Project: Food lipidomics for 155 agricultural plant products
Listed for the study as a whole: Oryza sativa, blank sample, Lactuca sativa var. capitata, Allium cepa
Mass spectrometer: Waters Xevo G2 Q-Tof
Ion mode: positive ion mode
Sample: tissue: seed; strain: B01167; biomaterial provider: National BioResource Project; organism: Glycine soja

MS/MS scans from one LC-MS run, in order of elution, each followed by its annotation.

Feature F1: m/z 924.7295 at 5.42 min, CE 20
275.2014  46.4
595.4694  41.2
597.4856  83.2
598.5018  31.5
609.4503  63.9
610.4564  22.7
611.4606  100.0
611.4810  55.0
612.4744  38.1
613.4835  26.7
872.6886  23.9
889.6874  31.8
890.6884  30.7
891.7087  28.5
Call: The ion is C57H98NO8+.
Peak formulas, by exact mass: m/z 275.2014 C18H27O2+ | m/z 597.4856 C39H65O4+ | m/z 598.5018 C35H68NO6+ | m/z 609.4503 C39H61O5+ | m/z 613.4835 C39H65O5+ | m/z 890.6884 C56H92NO7+

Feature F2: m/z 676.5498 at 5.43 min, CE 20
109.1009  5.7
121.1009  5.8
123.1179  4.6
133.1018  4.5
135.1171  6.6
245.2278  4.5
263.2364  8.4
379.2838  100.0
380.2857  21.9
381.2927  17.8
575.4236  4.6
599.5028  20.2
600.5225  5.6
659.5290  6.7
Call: Best ion formula, uncertain: C41H74NO6+.
Peak formulas, by exact mass: m/z 109.1009 C8H13+ | m/z 121.1009 C9H13+ | m/z 123.1179 C9H15+ | m/z 133.1018 C10H13+ | m/z 135.1171 C10H15+ | m/z 245.2278 C18H29+ | m/z 263.2364 C18H31O+ | m/z 379.2838 C23H39O4+ | m/z 599.5028 C39H67O4+ | m/z 600.5225 C35H70NO6+ | m/z 659.5290 C41H71O6+

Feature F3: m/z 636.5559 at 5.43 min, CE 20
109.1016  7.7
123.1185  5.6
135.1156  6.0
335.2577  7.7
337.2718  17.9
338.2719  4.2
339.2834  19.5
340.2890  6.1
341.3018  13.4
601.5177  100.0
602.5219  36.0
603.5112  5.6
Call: The ion is C39H74NO5+.
Peak formulas, by exact mass: m/z 109.1016 C8H13+ | m/z 123.1185 C9H15+ | m/z 335.2577 C21H35O3+ | m/z 338.2719 C20H36NO3+ | m/z 601.5177 C39H69O4+

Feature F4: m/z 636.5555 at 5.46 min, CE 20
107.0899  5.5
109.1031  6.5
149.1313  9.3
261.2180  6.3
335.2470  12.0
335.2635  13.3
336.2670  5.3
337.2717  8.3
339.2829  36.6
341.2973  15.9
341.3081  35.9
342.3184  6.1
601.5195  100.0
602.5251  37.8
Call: diacylglycerol; DG 18:0_18:3; C39H70O5; [M+NH4]+.
Peak formulas, by exact mass: m/z 109.1031 C8H13+ | m/z 341.3081 C21H41O3+ | m/z 342.3184 C24H40N+ | m/z 601.5195 C39H69O4+

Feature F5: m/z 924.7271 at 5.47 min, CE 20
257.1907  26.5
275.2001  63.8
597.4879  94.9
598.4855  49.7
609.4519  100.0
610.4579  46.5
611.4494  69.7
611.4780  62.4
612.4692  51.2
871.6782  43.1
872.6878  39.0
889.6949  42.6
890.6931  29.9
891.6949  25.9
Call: The ion is C57H98NO8+.
Peak formulas, by exact mass: m/z 257.1907 C18H25O+ | m/z 275.2001 C18H27O2+ | m/z 597.4879 C39H65O4+ | m/z 598.4855 C38H64NO4+ | m/z 609.4519 C39H61O5+ | m/z 611.4494 C35H63O8+ | m/z 612.4692 C38H62NO5+ | m/z 871.6782 C57H91O6+ | m/z 872.6878 C56H90NO6+ | m/z 889.6949 C57H93O7+ | m/z 890.6931 C56H92NO7+

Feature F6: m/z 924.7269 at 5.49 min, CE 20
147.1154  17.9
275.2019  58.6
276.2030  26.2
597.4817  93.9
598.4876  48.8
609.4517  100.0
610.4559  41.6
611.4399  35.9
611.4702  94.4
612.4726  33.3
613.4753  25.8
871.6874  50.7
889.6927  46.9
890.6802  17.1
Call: The ion is C57H98NO8+.
Peak formulas, by exact mass: m/z 275.2019 C18H27O2+ | m/z 598.4876 C38H64NO4+ | m/z 609.4517 C39H61O5+ | m/z 611.4702 C39H63O5+ | m/z 871.6874 C57H91O6+ | m/z 889.6927 C57H93O7+

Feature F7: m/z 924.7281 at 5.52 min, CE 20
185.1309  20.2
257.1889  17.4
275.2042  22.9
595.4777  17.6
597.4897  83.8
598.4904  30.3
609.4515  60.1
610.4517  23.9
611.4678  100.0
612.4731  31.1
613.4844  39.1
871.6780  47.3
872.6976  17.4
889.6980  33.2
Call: The ion is C57H98NO8+.
Peak formulas, by exact mass: m/z 257.1889 C18H25O+ | m/z 275.2042 C18H27O2+ | m/z 595.4777 C39H63O4+ | m/z 597.4897 C39H65O4+ | m/z 609.4515 C39H61O5+ | m/z 610.4517 C38H60NO5+ | m/z 611.4678 C39H63O5+ | m/z 613.4844 C39H65O5+ | m/z 871.6780 C57H91O6+ | m/z 872.6976 C53H94NO8+ | m/z 889.6980 C57H93O7+

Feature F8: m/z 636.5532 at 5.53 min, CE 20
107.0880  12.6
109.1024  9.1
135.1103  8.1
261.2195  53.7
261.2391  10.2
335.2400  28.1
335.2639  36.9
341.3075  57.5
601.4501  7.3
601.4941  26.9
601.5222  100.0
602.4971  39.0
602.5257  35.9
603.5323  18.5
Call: The ion is C39H74NO5+.
Peak formulas, by exact mass: m/z 109.1024 C8H13+ | m/z 335.2400 C24H31O+ | m/z 341.3075 C21H41O3+ | m/z 601.5222 C39H69O4+

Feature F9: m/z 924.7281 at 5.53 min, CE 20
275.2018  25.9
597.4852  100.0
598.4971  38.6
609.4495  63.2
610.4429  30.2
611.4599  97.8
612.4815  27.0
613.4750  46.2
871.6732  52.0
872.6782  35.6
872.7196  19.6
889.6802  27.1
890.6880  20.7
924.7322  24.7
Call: The ion is C57H98NO8+.
Peak formulas, by exact mass: m/z 275.2018 C18H27O2+ | m/z 597.4852 C39H65O4+ | m/z 609.4495 C39H61O5+ | m/z 611.4599 C35H63O8+ | m/z 612.4815 C35H66NO7+ | m/z 613.4750 C35H65O8+ | m/z 872.6782 C56H90NO6+ | m/z 890.6880 C56H92NO7+ | m/z 924.7322 C57H98NO8+ precursor

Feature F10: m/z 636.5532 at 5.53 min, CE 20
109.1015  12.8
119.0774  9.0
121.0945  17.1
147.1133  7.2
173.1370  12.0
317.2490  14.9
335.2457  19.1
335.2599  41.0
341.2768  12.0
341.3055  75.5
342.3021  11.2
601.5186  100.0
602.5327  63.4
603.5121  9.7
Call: Fragments are those of a diacylglycerol. Mass fits DG 18:0_18:3, C39H70O5, as [M+NH4]+.
Peak formulas, by exact mass: m/z 109.1015 C8H13+ | m/z 317.2490 C21H33O2+ | m/z 335.2599 C21H35O3+ | m/z 341.3055 C21H41O3+ | m/z 342.3021 C20H40NO3+ | m/z 601.5186 C39H69O4+

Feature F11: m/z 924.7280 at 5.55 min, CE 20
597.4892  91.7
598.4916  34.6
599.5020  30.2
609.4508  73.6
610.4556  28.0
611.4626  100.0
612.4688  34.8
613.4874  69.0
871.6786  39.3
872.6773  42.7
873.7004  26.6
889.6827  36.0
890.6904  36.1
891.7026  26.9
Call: The ion is C57H98NO8+. Class: Glycerolipids.
Peak formulas, by exact mass: m/z 597.4892 C39H65O4+ | m/z 599.5020 C39H67O4+ | m/z 609.4508 C39H61O5+ | m/z 613.4874 C39H65O5+ | m/z 871.6786 C57H91O6+ | m/z 872.6773 C56H90NO6+ | m/z 890.6904 C56H92NO7+

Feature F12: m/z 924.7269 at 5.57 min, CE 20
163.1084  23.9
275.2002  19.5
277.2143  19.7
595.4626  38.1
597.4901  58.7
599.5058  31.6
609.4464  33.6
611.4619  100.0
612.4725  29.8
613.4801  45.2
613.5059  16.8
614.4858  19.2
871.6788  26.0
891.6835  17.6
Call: Best ion formula, uncertain: C57H98NO8+.
Peak formulas, by exact mass: m/z 275.2002 C18H27O2+ | m/z 597.4901 C39H65O4+ | m/z 599.5058 C39H67O4+ | m/z 613.4801 C39H65O5+ | m/z 613.5059 C36H69O7+ | m/z 871.6788 C57H91O6+

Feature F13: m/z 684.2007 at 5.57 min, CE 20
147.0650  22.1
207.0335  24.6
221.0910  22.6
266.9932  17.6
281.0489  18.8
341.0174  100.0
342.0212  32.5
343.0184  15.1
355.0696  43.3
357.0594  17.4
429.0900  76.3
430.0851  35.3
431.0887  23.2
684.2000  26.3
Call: Unassigned.

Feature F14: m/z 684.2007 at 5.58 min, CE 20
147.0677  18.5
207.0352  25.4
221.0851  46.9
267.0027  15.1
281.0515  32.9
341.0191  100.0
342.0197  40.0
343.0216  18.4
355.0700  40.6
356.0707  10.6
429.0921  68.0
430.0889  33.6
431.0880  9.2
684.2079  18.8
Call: Not annotated.

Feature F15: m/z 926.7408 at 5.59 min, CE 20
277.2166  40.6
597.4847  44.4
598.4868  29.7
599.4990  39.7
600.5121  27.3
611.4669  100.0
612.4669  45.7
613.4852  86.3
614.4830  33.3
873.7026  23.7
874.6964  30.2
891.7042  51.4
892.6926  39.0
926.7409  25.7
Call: The ion is C57H100NO8+.
Peak formulas, by exact mass: m/z 277.2166 C18H29O2+ | m/z 598.4868 C38H64NO4+ | m/z 611.4669 C39H63O5+ | m/z 612.4669 C38H62NO5+ | m/z 613.4852 C39H65O5+ | m/z 614.4830 C38H64NO5+ | m/z 873.7026 C57H93O6+ | m/z 874.6964 C56H92NO6+ | m/z 891.7042 C57H95O7+ | m/z 926.7409 C57H100NO8+ precursor

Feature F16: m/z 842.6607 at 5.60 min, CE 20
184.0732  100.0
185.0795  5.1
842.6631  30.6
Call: [M+H]+ of PC 40:2, C48H92NO8P (rule-based lipid annotation).
Peak formulas, by exact mass: m/z 184.0732 C5H15NO4P+ | m/z 842.6631 C48H93NO8P+ precursor

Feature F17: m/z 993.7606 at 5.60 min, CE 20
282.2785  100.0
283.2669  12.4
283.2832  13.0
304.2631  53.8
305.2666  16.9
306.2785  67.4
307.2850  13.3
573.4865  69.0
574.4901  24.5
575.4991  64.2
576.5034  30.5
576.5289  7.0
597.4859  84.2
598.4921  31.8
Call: Not annotated.

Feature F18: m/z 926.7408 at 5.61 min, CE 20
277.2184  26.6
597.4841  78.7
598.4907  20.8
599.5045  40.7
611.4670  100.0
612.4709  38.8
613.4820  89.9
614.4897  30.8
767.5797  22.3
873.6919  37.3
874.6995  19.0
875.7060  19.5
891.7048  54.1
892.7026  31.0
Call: The ion is C57H100NO8+. Class: Glycerolipids.
Peak formulas, by exact mass: m/z 277.2184 C18H29O2+ | m/z 598.4907 C38H64NO4+ | m/z 599.5045 C39H67O4+ | m/z 611.4670 C39H63O5+ | m/z 613.4820 C39H65O5+ | m/z 767.5797 C48H79O7+ | m/z 874.6995 C56H92NO6+ | m/z 891.7048 C57H95O7+ | m/z 892.7026 C56H94NO7+

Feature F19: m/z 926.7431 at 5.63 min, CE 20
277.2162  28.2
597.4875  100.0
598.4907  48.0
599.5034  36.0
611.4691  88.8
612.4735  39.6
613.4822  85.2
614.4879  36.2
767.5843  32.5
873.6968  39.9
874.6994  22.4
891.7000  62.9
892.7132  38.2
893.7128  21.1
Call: The ion is C57H100NO8+.
Peak formulas, by exact mass: m/z 277.2162 C18H29O2+ | m/z 597.4875 C39H65O4+ | m/z 599.5034 C39H67O4+ | m/z 611.4691 C39H63O5+ | m/z 613.4822 C39H65O5+ | m/z 767.5843 C48H79O7+ | m/z 873.6968 C57H93O6+ | m/z 874.6994 C56H92NO6+ | m/z 892.7132 C56H94NO7+

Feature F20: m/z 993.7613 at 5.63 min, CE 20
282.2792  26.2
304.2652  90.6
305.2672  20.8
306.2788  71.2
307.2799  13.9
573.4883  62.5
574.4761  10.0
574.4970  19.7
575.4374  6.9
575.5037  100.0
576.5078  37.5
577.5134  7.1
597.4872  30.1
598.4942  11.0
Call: Not annotated.
